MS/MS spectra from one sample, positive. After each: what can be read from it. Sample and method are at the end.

{"id": "S1", "precursor_mz": 265.1795, "charge": "1+", "data": {"81.0704": [406, "C6H9+ loss of C10H16O3"], "95.0859": [578, "C7H11+ loss of C9H14O3"], "107.0858": [430, "C8H11+ loss of C8H14O3"], "109.0651": [324, "C7H9O+ loss of C9H16O2"], "109.1014": [577, "C8H13+ loss of C8H12O3"], "119.0857": [345, "C9H11+ loss of C7H14O3"], "121.1014": 511, "123.0806": 669, "123.1170": [312, "C9H15+ loss of C7H10O3"], "125.0598": 321, "137.0961": 349, "149.0960": [308, "C10H13O+ loss of C6H12O2"], "159.1168": [399, "C12H15+ loss of C4H10O3"], "205.1223": 387, "219.1381": 336, "247.1331": 330, "247.1692": [509, "C16H23O2+ loss of H2O"], "265.1797": [999, "precursor"]}}
Call: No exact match. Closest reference: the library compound, CC1=C(CCC(C)CC(=O)O)C2(C)CCCC(C)(C)C2C(=O)C1 ([M+H]+ 321.2424), shifted by -56.0626 (-C4H8). Formula C16H24O3, [M+H]+. The link is tentative. Retention 8.3 min.

{"id": "S2", "precursor_mz": 281.1744, "charge": "1+", "data": {"95.0860": [96, "C7H11+ loss of C9H14O4"], "107.0858": [80, "C8H11+ loss of C8H14O4"], "109.0651": [62, "C7H9O+ loss of C9H16O3"], "109.1015": [91, "C8H13+ loss of C8H12O4"], "119.0857": [75, "C9H11+ loss of C7H14O4"], "121.1014": 196, "123.0806": 381, "133.1012": [60, "C10H13+ loss of C6H12O4"], "137.0961": 86, "147.1168": [54, "C11H15+ loss of C5H10O4"], "149.0233": [999, "C8H5O3+ loss of C8H20O"], "163.1118": [59, "C11H15O+ loss of C5H10O3"], "207.0287": 318, "235.1690": [55, "C15H23O2+ loss of CH2O2"], "237.1275": 50, "245.1536": [106, "C16H21O2+ loss of 2 H2O"], "263.1642": [105, "C16H23O3+ loss of H2O"], "281.1739": [77, "precursor"]}}
Call: Composition C16H25O4+; not identified further. Confidence 1.00. Retention 8.3 min.

{"id": "S3", "precursor_mz": 347.1833, "charge": "1+", "data": {"81.0704": [58, "C6H9+"], "93.0704": [42, "C7H9+"], "95.0859": [48, "C7H11+"], "97.0652": [55, "C6H9O+"], "107.0858": [44, "C8H11+"], "109.0650": [44, "C7H9O+"], "109.1015": [63, "C8H13+"], "119.0857": [54, "C9H11+"], "121.1014": 62, "123.0806": 172, "135.0804": [60, "C9H11O+"], "201.1256": [42, "C12H18NaO+ loss of C6H10O4"], "209.0787": [79, "C9H14NaO4+ loss of C9H14O"], "259.1670": [201, "C15H24NaO2+ loss of C3H4O3"], "289.1414": [88, "C15H22NaO4+ loss of C3H6O"], "301.1781": [55, "C17H26NaO3+ loss of CH2O2"], "329.1733": [92, "C18H26NaO4+ loss of H2O"], "347.1827": [999, "precursor"]}}
Call: Composition C18H28NaO5+; not identified further. Another ion of the same compound would help confirm this. Confidence 0.93. Retention 8.3 min.

{"id": "S4", "precursor_mz": 325.2006, "charge": "1+", "data": {"95.0859": [276, "C7H11+"], "97.0652": [251, "C6H9O+"], "101.0601": [191, "C5H9O2+"], "107.0858": [251, "C8H11+"], "109.0651": [419, "C7H9O+"], "109.1014": [329, "C8H13+"], "113.0599": [225, "C6H9O2+"], "119.0856": [205, "C9H11+"], "121.1013": 617, "123.0806": 999, "137.0961": 222, "139.0753": [185, "C8H11O2+ loss of C10H18O3"], "159.1167": [182, "C12H15+ loss of C6H14O5"], "163.1116": [293, "C11H15O+ loss of C7H14O4"], "169.0859": [546, "C9H13O3+ loss of C9H16O2"], "267.1590": [355, "C15H23O4+ loss of C3H6O"], "307.1895": 226, "325.1988": [427, "precursor"]}}
Call: Composition C18H29O5+; not identified further. Confidence 0.99. Retention 8.3 min.

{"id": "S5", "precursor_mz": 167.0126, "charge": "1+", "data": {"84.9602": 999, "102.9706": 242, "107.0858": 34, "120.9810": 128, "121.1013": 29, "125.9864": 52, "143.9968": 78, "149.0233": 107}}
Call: Not annotated. Retention 8.3 min.

{"id": "S6", "precursor_mz": 267.1588, "charge": "1+", "data": {"81.0704": [167, "C6H9+ loss of C9H14O4"], "95.0859": [176, "C7H11+ loss of C8H12O4"], "97.0652": [156, "C6H9O+ loss of C9H14O3"], "107.0858": [160, "C8H11+ loss of C7H12O4"], "109.0651": [714, "C7H9O+ loss of C8H14O3"], "109.1014": [181, "C8H13+ loss of C7H10O4"], "119.0857": [209, "C9H11+ loss of C6H12O4"], "121.1013": 428, "123.0806": 999, "133.1012": [145, "C10H13+ loss of C5H10O4"], "135.0804": [166, "C9H11O+ loss of C6H12O3"], "139.0753": [158, "C8H11O2+ loss of C7H12O2"], "161.1324": [151, "C12H17+ loss of C3H6O4"], "163.1117": [229, "C11H15O+ loss of C4H8O3"], "169.0858": [965, "C9H13O3+ loss of C6H10O"], "185.1324": [157, "C14H17+ loss of CH6O4"], "203.1431": [133, "C14H19O+ loss of CH2O2 + H2O"], "267.1584": [356, "precursor"]}}
Call: Composition C15H23O4+; not identified further. Confidence 1.00. Retention 8.3 min.

{"id": "S7", "precursor_mz": 295.1900, "charge": "1+", "data": {"81.0704": [204, "C6H9+"], "95.0860": [320, "C7H11+"], "97.0652": [882, "C6H9O+ loss of C11H18O3"], "107.0859": [293, "C8H11+ loss of C9H16O4"], "109.0651": [259, "C7H9O+ loss of C10H18O3"], "109.1015": [467, "C8H13+ loss of C9H14O4"], "119.0856": [246, "C9H11+ loss of C8H16O4"], "121.1013": 367, "123.0806": 641, "123.1170": [197, "C9H15+ loss of C8H12O4"], "133.1011": [211, "C10H13+ loss of C7H14O4"], "137.0961": 328, "149.0233": [999, "C8H5O3+ loss of C9H22O"], "159.1169": [205, "C12H15+ loss of C5H12O4"], "217.1586": [191, "C15H21O+ loss of C2H6O3"], "259.1696": [276, "C17H23O2+ loss of 2 H2O"], "277.1793": [470, "C17H25O3+ loss of H2O"], "295.1888": [416, "precursor"]}}
Call: Composition C17H27O4+; not identified further. Confidence 0.99. Retention 8.4 min.

{"id": "S8", "precursor_mz": 339.2163, "charge": "1+", "data": {"93.0703": [60, "C7H9+"], "95.0860": [137, "C7H11+"], "97.0652": [84, "C6H9O+"], "107.0859": [97, "C8H11+"], "109.0651": [89, "C7H9O+"], "109.1015": [96, "C8H13+"], "111.0808": [84, "C7H11O+"], "119.0857": [84, "C9H11+"], "121.1013": 247, "123.0806": 999, "137.0960": 89, "153.0909": [73, "C9H13O2+ loss of C10H18O3"], "163.1117": [73, "C11H15O+ loss of C8H16O4"], "169.0860": [64, "C9H13O3+ loss of C10H18O2"], "183.1016": [143, "C10H15O3+ loss of C9H16O2"], "195.1017": [63, "C11H15O3+ loss of C8H16O2"], "303.1954": [92, "C19H27O3+ loss of 2 H2O"], "339.2143": [92, "precursor"]}}
Call: Composition C19H31O5+; not identified further. Confidence 1.00. Retention 8.4 min.

{"id": "S9", "precursor_mz": 279.1587, "charge": "1+", "data": {"95.0860": [138, "C7H11+ loss of C9H12O4"], "107.0859": [106, "C8H11+ loss of C8H12O4"], "109.1015": [109, "C8H13+ loss of C8H10O4"], "119.0858": [141, "C9H11+ loss of C7H12O4"], "121.1014": 142, "123.0806": 575, "135.1169": [102, "C10H15+ loss of C6H8O4"], "139.0753": [999, "C8H11O2+ loss of C8H12O2"], "159.1168": [276, "C12H15+ loss of C4H8O4"], "165.0909": [121, "C10H13O2+ loss of C6H10O2"], "173.1325": [130, "C13H17+ loss of C3H6O4"], "177.1273": [427, "C12H17O+ loss of C4H6O3"], "183.1016": [318, "C10H15O3+ loss of C6H8O"], "201.1273": [499, "C14H17O+ loss of C2H6O3"], "215.1430": [167, "C15H19O+ loss of CH2O2 + H2O"], "219.0568": 441, "261.1486": [251, "C16H21O3+ loss of H2O"], "279.1578": [693, "precursor"]}}
Call: Best ion formula, uncertain: C16H23O4+. May be an in-source fragment. Confidence 0.84. Retention 8.4 min.

{"id": "S10", "precursor_mz": 311.1849, "charge": "1+", "data": {"95.0859": [49, "C7H11+"], "97.0652": [55, "C6H9O+"], "107.0859": [42, "C8H11+"], "109.1014": [62, "C8H13+"], "121.1013": 62, "123.0806": 86, "127.0755": [69, "C7H11O2+ loss of C10H16O3"], "137.0961": 41, "163.1116": [82, "C11H15O+ loss of C6H12O4"], "181.1222": [67, "C11H17O2+ loss of C6H10O3"], "191.1066": [55, "C12H15O2+ loss of C5H12O3"], "209.1171": [999, "C12H17O3+ loss of C5H10O2"], "237.1120": [704, "C13H17O4+ loss of C4H10O"], "247.1691": [49, "C16H23O2+ loss of CH2O2 + H2O"], "255.1225": [122, "C13H19O5+ loss of C4H8"], "265.1796": [277, "C16H25O3+ loss of CH2O2"], "293.1747": [205, "C17H25O4+ loss of H2O"], "311.1852": [186, "precursor"]}}
Call: Composition C17H27O5+; not identified further. Confidence 0.94. Retention 8.4 min.

{"id": "S11", "precursor_mz": 283.1901, "charge": "1+", "data": {"81.0704": [376, "C6H9+"], "93.0703": [291, "C7H9+ loss of C9H18O4"], "95.0860": [624, "C7H11+ loss of C9H16O4"], "97.0652": [513, "C6H9O+ loss of C10H18O3"], "107.0858": [488, "C8H11+ loss of C8H16O4"], "109.1015": [807, "C8H13+ loss of C8H14O4"], "111.0807": [287, "C7H11O+ loss of C9H16O3"], "119.0856": [334, "C9H11+ loss of C7H16O4"], "121.1013": 572, "123.0806": 492, "123.1170": [385, "C9H15+ loss of C7H12O4"], "135.1167": [302, "C10H15+ loss of C6H12O4"], "137.0960": 478, "219.1740": [515, "C15H23O+ loss of CH2O2 + H2O"], "229.1584": [360, "C16H21O+ loss of 3 H2O"], "237.1848": [513, "C15H25O2+ loss of CH2O2"], "247.1690": [999, "C16H23O2+ loss of 2 H2O"], "265.1802": [714, "C16H25O3+ loss of H2O"]}}
Call: Composition C16H27O4+; not identified further. Another ion of the same compound would help confirm this. Confidence 0.97. Retention 8.4 min.

{"id": "S12", "precursor_mz": 325.2005, "charge": "1+", "data": {"81.0704": [156, "C6H9+"], "95.0859": [171, "C7H11+"], "97.0652": [148, "C6H9O+"], "101.0600": [115, "C5H9O2+"], "107.0858": [131, "C8H11+"], "109.0651": [597, "C7H9O+"], "109.1014": [164, "C8H13+"], "119.0856": [149, "C9H11+"], "121.1013": 684, "123.0806": 999, "139.1117": [225, "C9H15O+ loss of C9H14O4"], "141.0909": [117, "C8H13O2+ loss of C10H16O3"], "163.1116": [319, "C11H15O+ loss of C7H14O4"], "169.0859": [833, "C9H13O3+ loss of C9H16O2"], "185.1324": 231, "203.1428": [148, "C14H19O+ loss of C4H10O4"], "267.1589": [490, "C15H23O4+ loss of C3H6O"], "325.1986": [190, "precursor"]}}
Call: Composition C18H29O5+; not identified further. Confidence 0.99. Retention 8.4 min.

{"id": "S13", "precursor_mz": 265.1795, "charge": "1+", "data": {"81.0705": [529, "C6H9+ loss of C10H16O3"], "95.0860": [816, "C7H11+ loss of C9H14O3"], "107.0858": [636, "C8H11+ loss of C8H14O3"], "109.0650": [486, "C7H9O+ loss of C9H16O2"], "109.1015": [718, "C8H13+ loss of C8H12O3"], "121.1013": 723, "123.0807": 779, "123.1169": [490, "C9H15+ loss of C7H10O3"], "137.0961": 487, "149.0960": [475, "C10H13O+ loss of C6H12O2"], "159.1169": [559, "C12H15+ loss of C4H10O3"], "177.1275": [467, "C12H17O+ loss of C4H8O2"], "191.1066": [430, "C12H15O2+ loss of C4H10O"], "205.1223": [434, "C13H17O2+ loss of C3H8O"], "219.1381": [624, "C14H19O2+ loss of C2H6O"], "247.1330": 440, "247.1696": [768, "C16H23O2+ loss of H2O"], "265.1796": [999, "precursor"]}}
Call: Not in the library, but it fragments like alpha-Cyperone (C=C(C)C1C=C2C(C)C(=O)CCC2(C)CC1) offset by +46.0055 = +CH2O2. Likely C16H24O3, observed as [M+H]+. The scaffold is a hypothesis. Co-elutes with S10, which gives this ion as a fragment: possibly formed in the source. Retention 8.4 min.

{"id": "S14", "precursor_mz": 267.1588, "charge": "1+", "data": {"81.0705": [210, "C6H9+ loss of C9H14O4"], "95.0860": [254, "C7H11+ loss of C8H12O4"], "97.0652": [197, "C6H9O+ loss of C9H14O3"], "107.0858": [199, "C8H11+ loss of C7H12O4"], "109.0651": [706, "C7H9O+ loss of C8H14O3"], "109.1015": [209, "C8H13+ loss of C7H10O4"], "119.0858": [183, "C9H11+ loss of C6H12O4"], "121.1014": 416, "123.0806": 996, "133.1013": [160, "C10H13+ loss of C5H10O4"], "135.0804": [167, "C9H11O+ loss of C6H12O3"], "139.0753": [171, "C8H11O2+ loss of C7H12O2"], "163.1118": [209, "C11H15O+ loss of C4H8O3"], "169.0859": [999, "C9H13O3+ loss of C6H10O"], "185.1326": [148, "C14H17+ loss of CH6O4"], "203.1431": [148, "C14H19O+ loss of CH2O2 + H2O"], "249.1485": [174, "C15H21O3+ loss of H2O"], "267.1588": [358, "precursor"]}}
Call: Composition C15H23O4+; not identified further. Confidence 1.00. Retention 8.4 min.

{"id": "S15", "precursor_mz": 297.2057, "charge": "1+", "data": {"95.0860": [746, "C7H11+"], "107.0859": [575, "C8H11+ loss of C9H18O4"], "109.1015": [951, "C8H13+ loss of C9H16O4"], "119.0857": [544, "C9H11+ loss of C8H18O4"], "121.1013": 730, "123.0806": 626, "123.1170": [406, "C9H15+ loss of C8H14O4"], "133.1012": [429, "C10H13+ loss of C7H16O4"], "135.1169": [632, "C10H15+ loss of C7H14O4"], "137.0962": 558, "145.1011": [521, "C11H13+ loss of C6H16O4"], "159.1168": [545, "C12H15+ loss of C5H14O4"], "161.1324": [556, "C12H17+ loss of C5H12O4"], "175.1481": [999, "C13H19+ loss of C4H10O4"], "201.1638": [424, "C15H21+ loss of C2H8O4"], "251.1644": [468, "C15H23O3+ loss of C2H6O"], "261.1849": [749, "C17H25O2+ loss of 2 H2O"], "279.1956": [770, "C17H27O3+ loss of H2O"]}}
Call: Composition C17H29O4+; not identified further. Confidence 0.97. Retention 8.5 min.

{"id": "S16", "precursor_mz": 339.2163, "charge": "1+", "data": {"81.0705": [76, "C6H9+"], "95.0860": [163, "C7H11+"], "97.0652": [90, "C6H9O+"], "107.0858": [132, "C8H11+"], "109.0651": [148, "C7H9O+"], "109.1015": [141, "C8H13+"], "111.0807": [86, "C7H11O+"], "119.0858": [102, "C9H11+"], "121.1013": 319, "123.0806": 999, "125.0962": [84, "C8H13O+"], "137.0960": 119, "153.0909": [78, "C9H13O2+ loss of C10H18O3"], "163.1116": [87, "C11H15O+ loss of C8H16O4"], "183.1017": [204, "C10H15O3+ loss of C9H16O2"], "303.1958": [140, "C19H27O3+ loss of 2 H2O"], "321.2064": [91, "C19H29O4+ loss of H2O"], "339.2143": [115, "precursor"]}}
Call: Composition C19H31O5+; not identified further. Confidence 1.00. Retention 8.5 min.

{"id": "S17", "precursor_mz": 311.1848, "charge": "1+", "data": {"95.0860": [178, "C7H11+"], "97.0652": [162, "C6H9O+"], "107.0858": [155, "C8H11+"], "109.1015": [225, "C8H13+"], "115.0757": [101, "C6H11O2+ loss of C11H16O3"], "119.0856": [124, "C9H11+ loss of C8H16O5"], "121.1013": 160, "123.0806": 278, "123.1169": [120, "C9H15+ loss of C8H12O5"], "135.1169": [103, "C10H15+ loss of C7H12O5"], "137.0961": 124, "163.1116": [126, "C11H15O+ loss of C6H12O4"], "209.1171": [999, "C12H17O3+ loss of C5H10O2"], "237.1119": [775, "C13H17O4+ loss of C4H10O"], "255.1224": [157, "C13H19O5+ loss of C4H8"], "265.1797": [271, "C16H25O3+ loss of CH2O2"], "293.1745": [236, "C17H25O4+ loss of H2O"], "311.1840": [260, "precursor"]}}
Call: Composition C17H27O5+; not identified further. Confidence 0.90. Retention 8.5 min.

{"id": "S18", "precursor_mz": 279.1588, "charge": "1+", "data": {"95.0860": [159, "C7H11+ loss of C9H12O4"], "107.0858": [95, "C8H11+ loss of C8H12O4"], "109.1014": [119, "C8H13+ loss of C8H10O4"], "119.0857": [122, "C9H11+ loss of C7H12O4"], "121.1014": 113, "123.0806": 500, "135.1168": [95, "C10H15+ loss of C6H8O4"], "139.0753": [999, "C8H11O2+ loss of C8H12O2"], "159.1168": [240, "C12H15+ loss of C4H8O4"], "165.0912": [107, "C10H13O2+ loss of C6H10O2"], "173.1325": [118, "C13H17+ loss of C3H6O4"], "177.1273": [399, "C12H17O+ loss of C4H6O3"], "183.1016": [297, "C10H15O3+ loss of C6H8O"], "201.1273": [473, "C14H17O+ loss of C2H6O3"], "215.1430": [149, "C15H19O+ loss of CH2O2 + H2O"], "219.0566": 146, "261.1489": [220, "C16H21O3+ loss of H2O"], "279.1580": [616, "precursor"]}}
Call: Composition C16H23O4+; not identified further. Confidence 1.00. Retention 8.5 min.

{"id": "S19", "precursor_mz": 283.1900, "charge": "1+", "data": {"81.0705": [229, "C6H9+"], "95.0860": [401, "C7H11+ loss of C9H16O4"], "97.0652": [220, "C6H9O+ loss of C10H18O3"], "107.0859": [298, "C8H11+ loss of C8H16O4"], "109.1015": [801, "C8H13+ loss of C8H14O4"], "111.0808": [264, "C7H11O+ loss of C9H16O3"], "119.0858": [193, "C9H11+ loss of C7H16O4"], "121.1014": 343, "123.0807": 276, "135.1169": [197, "C10H15+ loss of C6H12O4"], "137.0961": 581, "155.1065": [218, "C9H15O2+ loss of C7H12O2"], "161.1325": [189, "C12H17+ loss of C4H10O4"], "219.1743": [555, "C15H23O+ loss of CH2O2 + H2O"], "229.1587": [308, "C16H21O+ loss of 3 H2O"], "237.1848": [621, "C15H25O2+ loss of CH2O2"], "247.1691": [999, "C16H23O2+ loss of 2 H2O"], "265.1799": [699, "C16H25O3+ loss of H2O"]}}
Call: Composition C16H27O4+; not identified further. Confidence 1.00. Retention 8.5 min.

{"id": "S20", "precursor_mz": 267.1588, "charge": "1+", "data": {"81.0705": [268, "C6H9+ loss of C9H14O4"], "95.0860": [297, "C7H11+ loss of C8H12O4"], "97.0653": [242, "C6H9O+ loss of C9H14O3"], "107.0859": [290, "C8H11+ loss of C7H12O4"], "109.0651": [739, "C7H9O+ loss of C8H14O3"], "109.1015": [313, "C8H13+ loss of C7H10O4"], "119.0857": [274, "C9H11+ loss of C6H12O4"], "121.1014": 477, "123.0806": 999, "123.1169": [165, "C9H15+ loss of C6H8O4"], "133.1012": [191, "C10H13+ loss of C5H10O4"], "135.0805": [177, "C9H11O+ loss of C6H12O3"], "161.1325": [205, "C12H17+ loss of C3H6O4"], "163.1118": [207, "C11H15O+ loss of C4H8O3"], "169.0859": [879, "C9H13O3+ loss of C6H10O"], "249.1487": [172, "C15H21O3+ loss of H2O"], "249.1854": 171, "267.1596": [316, "precursor"]}}
Call: Composition C15H23O4+; not identified further. Confidence 1.00. Retention 8.5 min.

{"id": "S21", "precursor_mz": 297.2057, "charge": "1+", "data": {"95.0860": [526, "C7H11+"], "107.0859": [468, "C8H11+ loss of C9H18O4"], "109.1015": [764, "C8H13+ loss of C9H16O4"], "119.0858": [400, "C9H11+ loss of C8H18O4"], "121.1014": 411, "123.0806": 349, "123.1170": [318, "C9H15+ loss of C8H14O4"], "135.1169": [679, "C10H15+ loss of C7H14O4"], "137.0961": 315, "145.1012": [462, "C11H13+ loss of C6H16O4"], "159.1168": [311, "C12H15+ loss of C5H14O4"], "161.1325": [439, "C12H17+ loss of C5H12O4"], "173.1324": 378, "175.1481": [999, "C13H19+ loss of C4H10O4"], "215.1794": [341, "C16H23+ loss of CH6O4"], "233.1900": [296, "C16H25O+ loss of CH2O2 + H2O"], "261.1850": [483, "C17H25O2+ loss of 2 H2O"], "279.1953": [629, "C17H27O3+ loss of H2O"]}}
Call: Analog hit: Verrucarol | CC1=CC2OC3CC(O)C(C)(C2(CO)CC1)C31CO1 | [M+H]+ | delta +30.0470 | +C2H6. Likely C17H28O4, observed as [M+H]+. Treat the relationship as a lead only. Retention 8.6 min.

{"id": "S22", "precursor_mz": 383.2424, "charge": "1+", "data": {"81.0705": [142, "C6H9+"], "95.0859": [211, "C7H11+"], "97.0653": [222, "C6H9O+"], "101.0601": [228, "C5H9O2+"], "107.0858": [168, "C8H11+"], "109.0652": [349, "C7H9O+"], "109.1015": [214, "C8H13+"], "119.0858": [154, "C9H11+"], "121.1014": 575, "123.0806": 999, "137.0962": 174, "139.0753": [135, "C8H11O2+"], "139.1118": [168, "C9H15O+"], "141.0911": [138, "C8H13O2+"], "163.1117": [123, "C11H15O+"], "169.0859": [674, "C9H13O3+"], "267.1589": [332, "C15H23O4+ loss of C6H12O2"], "383.2402": [219, "precursor"]}}
Call: Composition C21H35O6+; not identified further. Confidence 0.93. Retention 8.6 min.

{"id": "S23", "precursor_mz": 400.2689, "charge": "1+", "data": {"95.0859": [365, "C7H11+"], "109.0651": [371, "C7H9O+"], "109.1015": [554, "C8H13+"], "121.1014": 626, "123.0806": 999, "137.0961": 357, "139.0754": [334, "C8H11O2+"], "139.1119": [299, "C9H15O+"], "169.0860": [619, "C9H13O3+"], "179.1068": [303, "C11H15O2+"], "267.1589": [767, "C15H23O4+ loss of C6H15NO2"], "301.2160": [353, "C20H29O2+ loss of CH9NO4"], "319.2270": [504, "C20H31O3+ loss of CH7NO3"], "325.1999": 306, "329.2107": [409, "C21H29O3+ loss of H9NO3"], "337.2368": 361, "347.2216": [592, "C21H31O4+ loss of 2 H2O + NH3"], "365.2323": [581, "C21H33O5+ loss of H2O + NH3"]}}
Call: C21H38NO6+; most likely C21H34O6 as [M+NH4]+. No structure assigned. Confidence 0.94. Retention 8.6 min.

{"id": "S24", "precursor_mz": 267.1953, "charge": "1+", "data": {"81.0704": [264, "C6H9+ loss of C10H18O3"], "95.0860": [267, "C7H11+ loss of C9H16O3"], "97.0652": [197, "C6H9O+ loss of C10H18O2"], "107.0858": [250, "C8H11+ loss of C8H16O3"], "109.0651": [753, "C7H9O+ loss of C9H18O2"], "109.1015": [305, "C8H13+ loss of C8H14O3"], "113.0599": [150, "C6H9O2+ loss of C10H18O"], "119.0857": [268, "C9H11+ loss of C7H16O3"], "121.1013": 523, "123.0806": 964, "133.1012": [201, "C10H13+ loss of C6H14O3"], "135.0805": [164, "C9H11O+ loss of C7H16O2"], "161.1324": [207, "C12H17+ loss of C4H10O3"], "163.1118": [227, "C11H15O+ loss of C5H12O2"], "169.0859": [999, "C9H13O3+ loss of C7H14"], "203.1430": [154, "C14H19O+ loss of C2H8O2"], "249.1850": [191, "C16H25O2+ loss of H2O"], "267.1951": [177, "precursor"]}}
Call: Composition C16H27O3+; not identified further. Confidence 0.97. Retention 8.6 min.

{"id": "S25", "precursor_mz": 283.1902, "charge": "1+", "data": {"81.0705": [276, "C6H9+"], "95.0860": [454, "C7H11+ loss of C9H16O4"], "97.0652": [279, "C6H9O+ loss of C10H18O3"], "107.0859": [320, "C8H11+ loss of C8H16O4"], "109.0651": [227, "C7H9O+ loss of C9H18O3"], "109.1015": [823, "C8H13+ loss of C8H14O4"], "111.0807": [315, "C7H11O+ loss of C9H16O3"], "119.0858": [216, "C9H11+ loss of C7H16O4"], "121.1014": 368, "123.0807": 259, "137.0961": 597, "151.1117": [278, "C10H15O+ loss of C6H12O3"], "155.1066": [251, "C9H15O2+ loss of C7H12O2"], "219.1742": [661, "C15H23O+ loss of CH2O2 + H2O"], "229.1586": [300, "C16H21O+ loss of 3 H2O"], "237.1848": [857, "C15H25O2+ loss of CH2O2"], "247.1692": [999, "C16H23O2+ loss of 2 H2O"], "265.1798": [965, "C16H25O3+ loss of H2O"]}}
Call: Composition C16H27O4+; not identified further. Confidence 1.00. Retention 8.6 min.

{"id": "S26", "precursor_mz": 325.2007, "charge": "1+", "data": {"81.0704": [133, "C6H9+"], "95.0860": [105, "C7H11+"], "97.0652": [120, "C6H9O+"], "101.0601": [87, "C5H9O2+"], "109.0651": [583, "C7H9O+"], "109.1015": [112, "C8H13+"], "119.0857": [119, "C9H11+"], "121.1013": 745, "123.0806": 999, "139.1117": [251, "C9H15O+ loss of C9H14O4"], "141.0910": [123, "C8H13O2+ loss of C10H16O3"], "145.1011": [108, "C11H13+ loss of C7H16O5"], "159.1167": [90, "C12H15+ loss of C6H14O5"], "163.1116": [341, "C11H15O+ loss of C7H14O4"], "169.0858": [816, "C9H13O3+ loss of C9H16O2"], "185.1324": 218, "203.1430": [166, "C14H19O+ loss of C4H10O4"], "267.1589": [501, "C15H23O4+ loss of C3H6O"]}}
Call: Composition C18H29O5+; not identified further. Confidence 0.99. Retention 8.6 min.

{"id": "S27", "precursor_mz": 253.1796, "charge": "1+", "data": {"81.0704": [293, "C6H9+ loss of C9H16O3"], "95.0860": [462, "C7H11+ loss of C8H14O3"], "107.0859": [486, "C8H11+ loss of C7H14O3"], "109.1015": [519, "C8H13+ loss of C7H12O3"], "115.0756": [325, "C6H11O2+ loss of C9H14O"], "119.0857": [454, "C9H11+ loss of C6H14O3"], "121.1013": 428, "123.0806": 355, "123.1169": [267, "C9H15+ loss of C6H10O3"], "125.0962": [358, "C8H13O+ loss of C7H12O2"], "133.1012": [364, "C10H13+ loss of C5H12O3"], "137.0960": 418, "155.1066": [278, "C9H15O2+ loss of C6H10O"], "175.1481": [369, "C13H19+ loss of C2H6O3"], "189.1637": [440, "C14H21+ loss of CH2O2 + H2O"], "193.1586": [300, "C13H21O+ loss of C2H4O2"], "235.1690": [999, "C15H23O2+ loss of H2O"], "253.1801": [287, "precursor"]}}
Call: Composition C15H25O3+; not identified further. Confidence 1.00. Retention 8.6 min.

{"id": "S28", "precursor_mz": 267.1588, "charge": "1+", "data": {"81.0705": [262, "C6H9+ loss of C9H14O4"], "95.0859": [281, "C7H11+ loss of C8H12O4"], "97.0652": [185, "C6H9O+ loss of C9H14O3"], "107.0858": [275, "C8H11+ loss of C7H12O4"], "109.0651": [735, "C7H9O+ loss of C8H14O3"], "109.1015": [315, "C8H13+ loss of C7H10O4"], "119.0857": [268, "C9H11+ loss of C6H12O4"], "121.1013": 522, "123.0806": 980, "123.1169": [156, "C9H15+ loss of C6H8O4"], "133.1012": [220, "C10H13+ loss of C5H10O4"], "135.0804": [178, "C9H11O+ loss of C6H12O3"], "161.1323": [167, "C12H17+ loss of C3H6O4"], "163.1116": [221, "C11H15O+ loss of C4H8O3"], "169.0859": [999, "C9H13O3+ loss of C6H10O"], "185.1323": [177, "C14H17+ loss of CH6O4"], "249.1850": 204, "267.1591": [329, "precursor"]}}
Call: Composition C15H23O4+; not identified further. Confidence 1.00. Retention 8.6 min.

{"id": "S29", "precursor_mz": 297.2057, "charge": "1+", "data": {"81.0705": [386, "C6H9+"], "93.0704": [326, "C7H9+"], "95.0860": [752, "C7H11+"], "107.0859": [605, "C8H11+ loss of C9H18O4"], "109.1015": [999, "C8H13+ loss of C9H16O4"], "119.0858": [436, "C9H11+ loss of C8H18O4"], "121.1014": 561, "123.0806": 584, "123.1170": [451, "C9H15+ loss of C8H14O4"], "135.1169": [679, "C10H15+ loss of C7H14O4"], "137.0961": 364, "145.1012": [383, "C11H13+ loss of C6H16O4"], "159.1168": [346, "C12H15+ loss of C5H14O4"], "161.1324": [371, "C12H17+ loss of C5H12O4"], "175.1481": [792, "C13H19+ loss of C4H10O4"], "215.1794": [405, "C16H23+ loss of CH6O4"], "261.1848": [680, "C17H25O2+ loss of 2 H2O"], "279.1959": [639, "C17H27O3+ loss of H2O"]}}
Call: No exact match. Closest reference: Verrucarol, CC1=CC2OC3CC(O)C(C)(C2(CO)CC1)C31CO1 ([M+H]+ 267.1591), shifted by +30.0470 (+C2H6). Formula C17H28O4, [M+H]+. The link is tentative. Retention 8.7 min.

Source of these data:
Source given for the study: environmental samples
Acquired on: Q Exactive
Study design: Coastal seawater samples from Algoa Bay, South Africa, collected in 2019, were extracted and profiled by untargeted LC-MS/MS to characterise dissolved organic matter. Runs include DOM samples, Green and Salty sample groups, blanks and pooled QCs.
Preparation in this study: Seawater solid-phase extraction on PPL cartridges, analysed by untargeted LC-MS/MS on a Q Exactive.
Extract: PPL solid-phase extraction
Material: coastal sea water DOM
Dataset: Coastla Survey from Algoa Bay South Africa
